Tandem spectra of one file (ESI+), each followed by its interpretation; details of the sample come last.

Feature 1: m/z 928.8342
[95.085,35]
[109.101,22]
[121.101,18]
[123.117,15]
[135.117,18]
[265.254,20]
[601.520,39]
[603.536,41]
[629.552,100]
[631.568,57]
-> Level 3: TG 56:4 | C59H106O6 | [M+NH4]+. It comes off at 28.3 min.

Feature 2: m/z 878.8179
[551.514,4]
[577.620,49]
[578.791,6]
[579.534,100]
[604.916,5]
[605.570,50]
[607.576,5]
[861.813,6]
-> C55H108NO6+; most likely C55H104O6 as [M+NH4]+. No structure assigned. Estimated probability 0.99. It comes off at 29.0 min.

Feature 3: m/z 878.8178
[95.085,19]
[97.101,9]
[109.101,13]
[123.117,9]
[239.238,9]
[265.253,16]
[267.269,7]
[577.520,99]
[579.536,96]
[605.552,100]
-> Level 3: TG 52:1 | C55H104O6 | [M+NH4]+. It comes off at 28.8 min.

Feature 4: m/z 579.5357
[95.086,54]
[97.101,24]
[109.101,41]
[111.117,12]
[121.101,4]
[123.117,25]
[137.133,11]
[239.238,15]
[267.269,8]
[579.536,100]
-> The ion is C37H71O4+. Likely class: Glycerolipids. Estimated probability 1.00. It comes off at 28.9 min.

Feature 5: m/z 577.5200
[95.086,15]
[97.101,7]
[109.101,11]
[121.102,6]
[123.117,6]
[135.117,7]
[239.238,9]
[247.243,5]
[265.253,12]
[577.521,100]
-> The ion is C37H69O4+. Estimated probability 1.00. It comes off at 28.8 min.

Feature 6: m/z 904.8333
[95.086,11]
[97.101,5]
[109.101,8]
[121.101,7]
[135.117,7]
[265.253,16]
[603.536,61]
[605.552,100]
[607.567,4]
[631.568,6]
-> triacylglycerol; TG 54:2; C57H106O6; [M+NH4]+. It comes off at 28.8 min.

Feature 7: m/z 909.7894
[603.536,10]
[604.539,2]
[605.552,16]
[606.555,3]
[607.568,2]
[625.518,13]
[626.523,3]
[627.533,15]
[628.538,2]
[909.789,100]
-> C57H106NaO6+; most likely C57H106O6 as [M+Na]+. No structure assigned. Estimated probability 0.95. It comes off at 29.0 min.

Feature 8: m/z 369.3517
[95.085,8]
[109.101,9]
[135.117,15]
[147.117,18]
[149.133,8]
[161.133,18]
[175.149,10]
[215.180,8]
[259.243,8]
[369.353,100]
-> The ion is C27H45+. Estimated probability 1.00. It comes off at 28.4 min.

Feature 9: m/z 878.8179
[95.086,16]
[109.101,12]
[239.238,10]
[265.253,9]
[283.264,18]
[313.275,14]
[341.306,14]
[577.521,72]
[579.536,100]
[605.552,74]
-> [M+NH4]+ of TG 52:1, C55H104O6 (rule-based lipid annotation). It comes off at 29.0 min.

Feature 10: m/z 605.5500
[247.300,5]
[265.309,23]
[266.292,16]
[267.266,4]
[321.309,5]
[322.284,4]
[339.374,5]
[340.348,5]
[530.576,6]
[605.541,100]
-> Unknown. It comes off at 28.3 min.

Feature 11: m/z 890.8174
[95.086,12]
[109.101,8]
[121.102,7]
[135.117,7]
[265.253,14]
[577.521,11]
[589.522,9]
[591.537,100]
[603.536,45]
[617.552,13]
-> Level 3: TG 53:2 | C56H104O6 | [M+NH4]+. It comes off at 28.5 min.

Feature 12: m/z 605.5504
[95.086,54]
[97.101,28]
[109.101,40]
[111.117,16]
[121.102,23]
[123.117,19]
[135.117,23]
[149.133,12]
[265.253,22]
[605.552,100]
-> The ion is C39H73O4+. Estimated probability 0.96. It comes off at 28.9 min.

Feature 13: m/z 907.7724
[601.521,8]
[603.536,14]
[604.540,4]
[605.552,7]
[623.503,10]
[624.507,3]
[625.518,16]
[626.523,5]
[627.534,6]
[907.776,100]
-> C57H104NaO6+; most likely C57H104O6 as [M+Na]+. No structure assigned. Estimated probability 0.98. It comes off at 28.4 min.

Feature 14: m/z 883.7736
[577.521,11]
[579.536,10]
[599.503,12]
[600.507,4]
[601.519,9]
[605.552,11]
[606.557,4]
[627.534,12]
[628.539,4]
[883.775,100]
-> C55H104NaO6+; most likely C55H104O6 as [M+Na]+. No structure assigned. Likely class: Glycerolipids. Estimated probability 0.99. It comes off at 28.9 min.

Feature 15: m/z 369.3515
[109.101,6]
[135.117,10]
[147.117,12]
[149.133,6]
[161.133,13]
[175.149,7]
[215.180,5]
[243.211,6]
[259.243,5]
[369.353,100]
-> The ion is C27H45+. Estimated probability 1.00. It comes off at 28.6 min.

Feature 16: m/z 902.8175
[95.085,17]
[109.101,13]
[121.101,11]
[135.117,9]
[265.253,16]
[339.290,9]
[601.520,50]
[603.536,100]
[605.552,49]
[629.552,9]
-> Lipid: TG 54:3 (C57H104O6, [M+NH4]+). It comes off at 28.4 min.

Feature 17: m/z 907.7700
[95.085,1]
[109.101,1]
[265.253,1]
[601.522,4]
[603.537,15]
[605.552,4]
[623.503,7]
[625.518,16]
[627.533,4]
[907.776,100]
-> C57H104NaO6+; most likely C57H104O6 as [M+Na]+. No structure assigned. Likely class: Glycerolipids. Estimated probability 0.96. It comes off at 28.2 min.

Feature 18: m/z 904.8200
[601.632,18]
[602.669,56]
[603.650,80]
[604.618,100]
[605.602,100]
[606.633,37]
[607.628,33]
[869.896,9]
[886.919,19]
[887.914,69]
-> No confident match or formula. It comes off at 28.3 min.

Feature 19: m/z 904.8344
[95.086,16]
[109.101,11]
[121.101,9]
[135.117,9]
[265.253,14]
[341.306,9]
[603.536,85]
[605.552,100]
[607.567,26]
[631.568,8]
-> triacylglycerol; TG 54:2; C57H106O6; [M+NH4]+. It comes off at 28.9 min.

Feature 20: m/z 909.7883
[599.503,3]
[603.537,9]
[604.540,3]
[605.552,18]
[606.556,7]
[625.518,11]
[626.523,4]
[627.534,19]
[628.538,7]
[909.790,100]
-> C57H106NaO6+; most likely C57H106O6 as [M+Na]+. No structure assigned. Estimated probability 0.96. It comes off at 28.7 min.

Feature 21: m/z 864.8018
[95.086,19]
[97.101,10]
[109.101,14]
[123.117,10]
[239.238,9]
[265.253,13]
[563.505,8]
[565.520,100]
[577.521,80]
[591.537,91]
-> Lipid: TG 51:1 (C54H102O6, [M+NH4]+). It comes off at 28.3 min.

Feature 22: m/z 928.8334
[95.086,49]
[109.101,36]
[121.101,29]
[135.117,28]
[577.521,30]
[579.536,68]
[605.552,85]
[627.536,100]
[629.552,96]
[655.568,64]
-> triacylglycerol; TG 56:4; C59H106O6; [M+NH4]+. It comes off at 28.5 min.

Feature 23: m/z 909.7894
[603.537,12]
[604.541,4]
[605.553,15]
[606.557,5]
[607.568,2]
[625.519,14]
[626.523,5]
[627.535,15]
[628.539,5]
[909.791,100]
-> C57H106NaO6+; most likely C57H106O6 as [M+Na]+. No structure assigned. Estimated probability 0.95. It comes off at 28.8 min.

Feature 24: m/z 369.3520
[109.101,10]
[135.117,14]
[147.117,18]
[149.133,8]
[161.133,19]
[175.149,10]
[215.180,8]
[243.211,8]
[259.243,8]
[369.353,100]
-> The ion is C27H45+. Estimated probability 1.00. It comes off at 29.0 min.

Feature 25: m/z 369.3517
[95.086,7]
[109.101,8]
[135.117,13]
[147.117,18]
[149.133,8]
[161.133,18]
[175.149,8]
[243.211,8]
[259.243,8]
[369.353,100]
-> The ion is C27H45+. Estimated probability 1.00. It comes off at 28.8 min.

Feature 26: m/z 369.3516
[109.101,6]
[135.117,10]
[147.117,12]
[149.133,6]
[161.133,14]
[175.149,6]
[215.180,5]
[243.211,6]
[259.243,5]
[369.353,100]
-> The ion is C27H45+. Estimated probability 1.00. It comes off at 28.5 min.

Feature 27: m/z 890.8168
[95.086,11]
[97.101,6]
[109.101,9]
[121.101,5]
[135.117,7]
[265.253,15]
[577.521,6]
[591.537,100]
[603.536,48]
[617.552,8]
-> Level 3: TG 53:2 | C56H104O6 | [M+NH4]+. It comes off at 28.3 min.

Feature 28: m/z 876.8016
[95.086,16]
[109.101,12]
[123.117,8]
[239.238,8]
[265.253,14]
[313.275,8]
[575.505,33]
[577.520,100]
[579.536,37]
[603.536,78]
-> triacylglycerol; TG 52:2; C55H102O6; [M+NH4]+. It comes off at 28.4 min.

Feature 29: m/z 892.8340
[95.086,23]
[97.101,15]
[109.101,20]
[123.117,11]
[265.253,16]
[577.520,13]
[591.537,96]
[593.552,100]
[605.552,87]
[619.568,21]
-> [M+NH4]+ of TG 53:1, C56H106O6 (rule-based lipid annotation). Only the total of carbons and double bonds is known. It comes off at 29.0 min.

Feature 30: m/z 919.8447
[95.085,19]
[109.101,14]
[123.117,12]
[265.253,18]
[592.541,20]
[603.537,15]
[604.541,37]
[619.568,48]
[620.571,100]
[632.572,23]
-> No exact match. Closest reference: TG 53:2 ([M+NH4]+ 890.8171), shifted by +29.0265 (+CH3N). Ion C57H111N2O6+, neutral C57H107NO6. The formula is firmer than the structure. It comes off at 28.9 min.

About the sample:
Mass spectrometer: LTQ Velos ETD
Run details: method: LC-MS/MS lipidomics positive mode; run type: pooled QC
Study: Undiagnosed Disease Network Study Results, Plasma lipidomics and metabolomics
